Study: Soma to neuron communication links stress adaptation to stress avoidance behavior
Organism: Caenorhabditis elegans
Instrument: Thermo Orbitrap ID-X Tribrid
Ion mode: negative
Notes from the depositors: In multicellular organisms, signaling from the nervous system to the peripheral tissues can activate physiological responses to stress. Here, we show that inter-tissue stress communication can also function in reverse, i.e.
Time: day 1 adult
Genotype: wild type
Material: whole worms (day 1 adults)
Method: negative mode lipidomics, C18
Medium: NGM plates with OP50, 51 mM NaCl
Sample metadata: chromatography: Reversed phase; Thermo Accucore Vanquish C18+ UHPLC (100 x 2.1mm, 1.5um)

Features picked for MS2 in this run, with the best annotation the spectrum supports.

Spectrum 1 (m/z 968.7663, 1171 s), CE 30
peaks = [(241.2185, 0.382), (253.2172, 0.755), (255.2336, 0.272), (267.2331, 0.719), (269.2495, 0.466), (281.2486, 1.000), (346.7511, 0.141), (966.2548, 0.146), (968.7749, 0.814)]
Not annotated.

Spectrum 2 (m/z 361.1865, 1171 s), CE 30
peaks = [(59.0139, 1.000, "C2H3O2-"), (99.0450, 0.267, "C5H7O2-"), (163.8361, 0.176), (319.3862, 0.161)]
Composition C17H29O8-; not identified further. Confidence 0.97.

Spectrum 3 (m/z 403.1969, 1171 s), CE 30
peaks = [(59.0139, 1.000, "C2H3O2-"), (97.0663, 0.366, "C6H9O-"), (113.0615, 0.208, "C6H9O2-"), (368.0817, 0.162), (398.1569, 0.163)]
Composition C19H31O9-; not identified further. Confidence 0.99.

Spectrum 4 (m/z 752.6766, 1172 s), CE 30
peaks = [(254.2504, 0.036), (379.3961, 0.038), (425.4011, 0.021), (450.4322, 0.050, "C29H56NO2-"), (644.6311, 0.043), (674.6435, 0.044, "C44H84NO3- (loss of C2H6O3)"), (692.6564, 1.000, "C44H86NO4- (loss of C2H4O2)"), (693.6604, 0.142)]
Likely formula C44H87NO4 ([M+CH3COO]-, ion C46H90NO6-). Class: Sphingolipids. Confidence 0.99.

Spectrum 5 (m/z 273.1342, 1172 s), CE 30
peaks = [(50.9047, 0.219), (59.0139, 1.000, "C2H3O2-"), (59.0383, 0.258), (87.0089, 0.336, "C3H3O3- (loss of C10H18O3)"), (92.0868, 0.273), (213.0777, 0.932, "C10H13O5- (loss of C3H8O)"), (273.1357, 0.830, "C13H21O6- precursor")]
Composition C13H21O6-; not identified further. Confidence 0.99.

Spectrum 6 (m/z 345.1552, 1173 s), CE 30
peaks = [(59.0138, 1.000, "C2H3O2-"), (73.0299, 0.211, "C3H5O2-"), (75.0540, 0.156), (87.0092, 0.259, "C3H3O3-"), (113.0609, 0.327, "C6H9O2-"), (265.9911, 0.149), (292.8978, 0.189), (345.1571, 0.300, "C16H25O8- precursor")]
Composition C16H25O8-; not identified further. Confidence 0.97.

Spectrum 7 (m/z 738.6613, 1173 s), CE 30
peaks = [(182.8803, 0.186), (305.9246, 0.187), (590.1802, 0.200), (678.6411, 1.000, "C43H84NO4- (loss of C2H4O2)")]
Composition C45H88NO6-; not identified further. Class: Sphingolipids. Confidence 0.98.

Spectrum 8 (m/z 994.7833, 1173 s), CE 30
peaks = [(267.2326, 0.263, "C17H31O2-"), (269.2493, 0.377, "C17H33O2-"), (279.1935, 0.051), (279.2327, 1.000, "C18H31O2-"), (280.2354, 0.052), (281.2488, 0.705, "C18H33O2-"), (282.2517, 0.052), (994.7825, 0.376, "C58H109NO9P- precursor")]
Composition C58H109NO9P-; not identified further. Confidence 0.96.

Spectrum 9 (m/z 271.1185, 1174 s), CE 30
peaks = [(59.0140, 0.292, "C2H3O2-"), (87.0087, 0.434, "C3H3O3- (loss of C10H16O3)"), (271.1195, 1.000, "C13H19O6- precursor")]
Composition C13H19O6-; not identified further. Confidence 0.98.

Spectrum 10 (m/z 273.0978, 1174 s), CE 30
peaks = [(59.0138, 1.000, "C2H3O2-"), (68.0832, 0.223), (87.0089, 0.348, "C3H3O3- (loss of C9H14O4)"), (91.8744, 0.232), (158.1311, 0.180), (213.0771, 0.615, "C10H13O5- (loss of C2H4O2)"), (273.1001, 0.443, "C12H17O7- precursor")]
Composition C12H17O7-; not identified further. Confidence 0.99.

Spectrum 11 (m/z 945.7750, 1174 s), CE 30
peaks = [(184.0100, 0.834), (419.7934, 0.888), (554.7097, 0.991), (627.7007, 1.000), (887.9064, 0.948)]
Not annotated.

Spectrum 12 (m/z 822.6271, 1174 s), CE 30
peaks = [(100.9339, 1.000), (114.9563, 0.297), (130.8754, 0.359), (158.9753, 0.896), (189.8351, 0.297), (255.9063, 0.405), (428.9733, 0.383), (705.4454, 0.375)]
Unknown.

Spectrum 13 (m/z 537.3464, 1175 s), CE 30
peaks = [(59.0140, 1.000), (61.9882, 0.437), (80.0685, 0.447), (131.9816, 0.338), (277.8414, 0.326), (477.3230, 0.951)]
Unassigned.

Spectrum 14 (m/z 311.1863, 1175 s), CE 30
peaks = [(223.2073, 1.000, "C15H27O- (loss of C2O4)"), (267.1952, 0.514)]
Composition C17H27O5-; not identified further. Confidence 0.99.

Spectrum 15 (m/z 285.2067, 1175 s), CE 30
peaks = [(52.0656, 0.183), (59.0137, 1.000, "C2H3O2-"), (121.0296, 0.543, "C7H5O2- (loss of C9H24O2)"), (125.8902, 0.153), (267.1963, 0.231, "C16H27O3- (loss of H2O)"), (285.2076, 0.845, "C16H29O4- precursor")]
Composition C16H29O4-; not identified further. Confidence 1.00.

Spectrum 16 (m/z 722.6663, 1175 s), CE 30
peaks = [(269.2486, 0.235, "C17H33O2-"), (281.2486, 0.243, "C18H33O2-"), (365.3788, 0.379, "C25H49O-"), (410.4004, 0.230, "C26H52NO2-"), (411.3844, 1.000, "C26H51O3-"), (436.4161, 0.119, "C28H54NO2-"), (454.4265, 0.674, "C28H56NO3-"), (466.4266, 0.521, "C29H56NO3-"), (664.6561, 0.396), (706.6722, 0.110)]
[M-H]- of Cer 45:1;O4, C45H89NO5. Confidence 0.91.

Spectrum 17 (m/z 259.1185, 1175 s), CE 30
peaks = [(57.0344, 0.242, "C3H5O-"), (59.0139, 0.611, "C2H3O2-"), (73.0297, 0.183, "C3H5O2- (loss of C9H14O4)"), (78.9191, 0.158), (87.0089, 0.746, "C3H3O3- (loss of C9H16O3)"), (99.0448, 0.217, "C5H7O2- (loss of C7H12O4)"), (121.0295, 0.308, "C7H5O2- (loss of C5H14O4)"), (143.0716, 0.249, "C7H11O3- (loss of C5H8O3)"), (259.1194, 1.000, "C12H19O6- precursor")]
Composition C12H19O6-; not identified further. Confidence 1.00.

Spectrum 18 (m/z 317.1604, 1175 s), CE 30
peaks = [(59.0139, 1.000, "C2H3O2-"), (87.0091, 0.370, "C3H3O3-"), (99.0453, 0.480, "C5H7O2-"), (160.1849, 0.131), (235.9737, 0.191), (257.1396, 0.152, "C13H21O5- (loss of C2H4O2)"), (275.0781, 0.138), (317.1602, 0.212, "C15H25O7- precursor")]
Tentative composition C15H25O7-. Confidence 0.84.

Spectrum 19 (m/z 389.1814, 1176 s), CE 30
peaks = [(59.0138, 1.000, "C2H3O2-"), (369.2830, 0.022)]
Composition C18H29O9-; not identified further. Confidence 0.92.

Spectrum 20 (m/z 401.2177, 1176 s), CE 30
peaks = [(59.0139, 1.000, "C2H3O2-"), (87.0091, 0.392, "C3H3O3-"), (121.8473, 0.270), (142.8611, 0.242), (255.7599, 0.253)]
Composition C20H33O8-; not identified further. Confidence 1.00.

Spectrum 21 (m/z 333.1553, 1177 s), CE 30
peaks = [(57.0347, 0.373, "C3H5O-"), (59.0140, 1.000, "C2H3O2-"), (87.0086, 0.533, "C3H3O3-"), (113.0605, 0.439, "C6H9O2-"), (217.2015, 0.361)]
Tentative composition C15H25O8-. Confidence 0.89.

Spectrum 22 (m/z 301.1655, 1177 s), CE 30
peaks = [(55.9661, 0.200), (59.0139, 0.898, "C2H3O2-"), (89.9815, 0.225), (99.0451, 0.279, "C5H7O2-"), (113.0607, 0.286, "C6H9O2- (loss of C9H16O4)"), (121.0297, 1.000, "C7H5O2- (loss of C8H20O4)"), (301.1664, 0.466, "C15H25O6- precursor")]
Composition C15H25O6-; not identified further. Confidence 0.99.

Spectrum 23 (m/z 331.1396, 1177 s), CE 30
peaks = [(59.0138, 1.000, "C2H3O2-"), (74.9597, 0.128), (76.0004, 0.119), (87.0090, 0.208, "C3H3O3-"), (100.9330, 0.110), (136.1172, 0.095), (271.1198, 0.175)]
Composition C15H23O8-; not identified further. Confidence 0.99.

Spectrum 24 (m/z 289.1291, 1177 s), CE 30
peaks = [(54.9097, 0.036), (59.0138, 1.000, "C2H3O2-"), (60.0173, 0.105), (61.9884, 0.056), (150.8423, 0.042), (204.9745, 0.079), (228.9744, 0.086), (229.9832, 0.044), (239.8887, 0.037), (289.1303, 0.074, "C13H21O7- precursor")]
Composition C13H21O7-; not identified further. This ion alone may not settle the call. Confidence 0.96.

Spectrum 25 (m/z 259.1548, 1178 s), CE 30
peaks = [(59.0139, 0.671, "C2H3O2-"), (87.0087, 1.000, "C3H3O3- (loss of C10H20O2)"), (125.9914, 0.219), (143.0720, 0.195, "C7H11O3- (loss of C6H12O2)"), (211.0307, 0.208), (224.8501, 0.203), (259.1557, 0.785, "C13H23O5- precursor")]
Composition C13H23O5-; not identified further. Confidence 1.00.

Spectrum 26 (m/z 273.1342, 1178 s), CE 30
peaks = [(59.0140, 1.000, "C2H3O2-"), (60.9417, 0.281), (87.0090, 0.643, "C3H3O3- (loss of C10H18O3)"), (117.9309, 0.234), (213.0774, 0.953, "C10H13O5- (loss of C3H8O)"), (251.0635, 0.236), (273.1358, 0.818, "C13H21O6- precursor")]
Composition C13H21O6-; not identified further. Confidence 0.99.

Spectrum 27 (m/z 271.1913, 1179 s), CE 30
peaks = [(59.0139, 0.529, "C2H3O2-"), (77.8873, 0.446), (183.1020, 0.492, "C10H15O3- (loss of C5H12O)"), (235.0215, 0.452), (271.1916, 1.000, "C15H27O4- precursor")]
Composition C15H27O4-; not identified further. Confidence 0.90.

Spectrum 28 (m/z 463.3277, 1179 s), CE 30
peaks = [(59.0137, 1.000, "C2H3O2-"), (283.2654, 0.716), (403.3068, 0.250, "C22H43O6- (loss of C2H4O2)"), (439.0435, 0.214)]
Composition C24H47O8-; not identified further. This ion alone may not settle the call. Confidence 0.93.

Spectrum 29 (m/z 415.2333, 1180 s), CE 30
peaks = [(59.0139, 1.000, "C2H3O2-"), (87.0087, 0.414, "C3H3O3-"), (98.9528, 0.217), (143.0721, 0.229, "C7H11O3-"), (168.8423, 0.199), (216.1799, 0.203)]
Composition C21H35O8-; not identified further. Confidence 0.98.

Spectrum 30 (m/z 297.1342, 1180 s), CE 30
peaks = [(59.0141, 0.930, "C2H3O2-"), (81.0545, 0.715), (121.0300, 1.000, "C7H5O2- (loss of C8H16O4)")]
Composition C15H21O6-; not identified further. Confidence 0.96.
